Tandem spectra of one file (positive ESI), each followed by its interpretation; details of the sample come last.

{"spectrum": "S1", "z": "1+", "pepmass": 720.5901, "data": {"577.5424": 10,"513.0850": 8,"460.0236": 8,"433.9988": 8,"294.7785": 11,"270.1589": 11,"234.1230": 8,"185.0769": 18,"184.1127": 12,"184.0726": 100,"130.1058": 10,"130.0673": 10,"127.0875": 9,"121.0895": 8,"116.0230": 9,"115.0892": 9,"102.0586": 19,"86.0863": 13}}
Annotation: [M+H]+ of PC O-32:0, C40H82NO7P (rule-based lipid annotation). It comes off at 376 s.
Peak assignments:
184.1127 C13H14N+

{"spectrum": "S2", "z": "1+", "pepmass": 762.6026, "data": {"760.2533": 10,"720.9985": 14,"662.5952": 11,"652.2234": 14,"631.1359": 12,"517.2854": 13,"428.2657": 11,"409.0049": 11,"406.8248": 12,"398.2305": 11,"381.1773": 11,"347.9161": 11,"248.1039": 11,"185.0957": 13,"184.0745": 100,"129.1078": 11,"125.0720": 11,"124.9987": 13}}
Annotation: Level 3: PC 34:0 | C42H84NO8P | [M+H]+. It comes off at 379 s.
Peak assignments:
124.9987 C2H6O4P+
185.0957 C13H13O+
248.1039 C10H19NO4P+

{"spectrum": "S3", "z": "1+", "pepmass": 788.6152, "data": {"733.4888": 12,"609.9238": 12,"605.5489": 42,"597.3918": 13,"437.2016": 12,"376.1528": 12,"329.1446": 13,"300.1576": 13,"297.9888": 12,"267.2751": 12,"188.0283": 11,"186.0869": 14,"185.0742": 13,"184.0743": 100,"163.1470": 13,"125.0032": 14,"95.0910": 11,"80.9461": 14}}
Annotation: Lipid: PC 36:1 (C44H86NO8P, [M+H]+). It comes off at 380 s.
Peak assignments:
163.1470 C12H19+
605.5489 C39H73O4+

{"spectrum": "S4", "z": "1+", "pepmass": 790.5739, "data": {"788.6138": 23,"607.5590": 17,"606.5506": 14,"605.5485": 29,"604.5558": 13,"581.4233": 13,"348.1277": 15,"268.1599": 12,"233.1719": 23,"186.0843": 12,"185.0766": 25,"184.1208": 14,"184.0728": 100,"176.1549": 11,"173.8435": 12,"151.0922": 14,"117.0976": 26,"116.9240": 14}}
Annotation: ether phosphatidylcholine; PC O-38:7; C46H80NO7P; [M+H]+. It comes off at 387 s.
Peak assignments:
605.5485 C39H73O4+

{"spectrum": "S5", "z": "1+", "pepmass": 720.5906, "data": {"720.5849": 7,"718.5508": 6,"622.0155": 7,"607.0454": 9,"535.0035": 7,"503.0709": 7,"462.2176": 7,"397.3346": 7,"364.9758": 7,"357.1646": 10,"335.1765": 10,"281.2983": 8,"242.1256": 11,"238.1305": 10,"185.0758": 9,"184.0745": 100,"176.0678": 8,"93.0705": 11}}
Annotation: [M+H]+ of PC O-32:0, C40H82NO7P (rule-based lipid annotation). It comes off at 403 s.
Peak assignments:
93.0705 C7H9+
335.1765 C19H28O3P+
397.3346 C24H45O4+
720.5849 C40H83NO7P+ (precursor)

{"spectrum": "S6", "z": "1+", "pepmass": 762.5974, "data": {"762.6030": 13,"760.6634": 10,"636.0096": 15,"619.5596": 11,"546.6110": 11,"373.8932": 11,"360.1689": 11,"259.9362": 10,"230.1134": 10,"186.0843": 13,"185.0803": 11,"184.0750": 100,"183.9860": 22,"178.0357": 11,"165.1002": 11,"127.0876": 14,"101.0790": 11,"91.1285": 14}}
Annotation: PC 34:0, C42H84NO8P, [M+H]+; phosphatidylcholine by its class-specific fragments. It comes off at 406 s.
Peak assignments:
230.1134 C7H21NO5P+
762.6030 C42H85NO8P+ (precursor)

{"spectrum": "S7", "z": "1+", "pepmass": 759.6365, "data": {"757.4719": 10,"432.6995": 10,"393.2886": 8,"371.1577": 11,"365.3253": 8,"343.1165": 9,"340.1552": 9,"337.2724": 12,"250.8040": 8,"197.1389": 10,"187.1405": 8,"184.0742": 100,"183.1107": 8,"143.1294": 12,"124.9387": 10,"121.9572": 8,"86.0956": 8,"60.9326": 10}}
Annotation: Lipid: SM 38:1;O2 (C43H87N2O6P, [M+H]+). Only the total of carbons and double bonds is known. It comes off at 412 s.
Peak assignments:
86.0956 C5H12N+

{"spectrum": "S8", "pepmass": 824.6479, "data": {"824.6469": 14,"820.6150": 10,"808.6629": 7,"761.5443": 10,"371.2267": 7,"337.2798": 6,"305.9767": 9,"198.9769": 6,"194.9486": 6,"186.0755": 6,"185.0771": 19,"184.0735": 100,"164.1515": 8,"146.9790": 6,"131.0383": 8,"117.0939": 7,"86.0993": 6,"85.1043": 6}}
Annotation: Unknown. It comes off at 612 s.

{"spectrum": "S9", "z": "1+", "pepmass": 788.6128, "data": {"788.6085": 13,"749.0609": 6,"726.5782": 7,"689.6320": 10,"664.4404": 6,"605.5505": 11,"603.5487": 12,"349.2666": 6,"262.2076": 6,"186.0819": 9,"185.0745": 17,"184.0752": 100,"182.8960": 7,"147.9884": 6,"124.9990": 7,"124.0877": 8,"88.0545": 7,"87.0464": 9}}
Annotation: Lipid: PC 36:1 (C44H86NO8P, [M+H]+). It comes off at 787 s.
Peak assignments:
124.9990 C2H6O4P+
605.5505 C39H73O4+
726.5782 C42H81NO6P+ (loss of C2H6O2)

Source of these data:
MS platform: maXis
Sample: run type: blank
Data set: CF Strains ASM Media
Tags: Cystic Fibrosis, isolates, pathogen
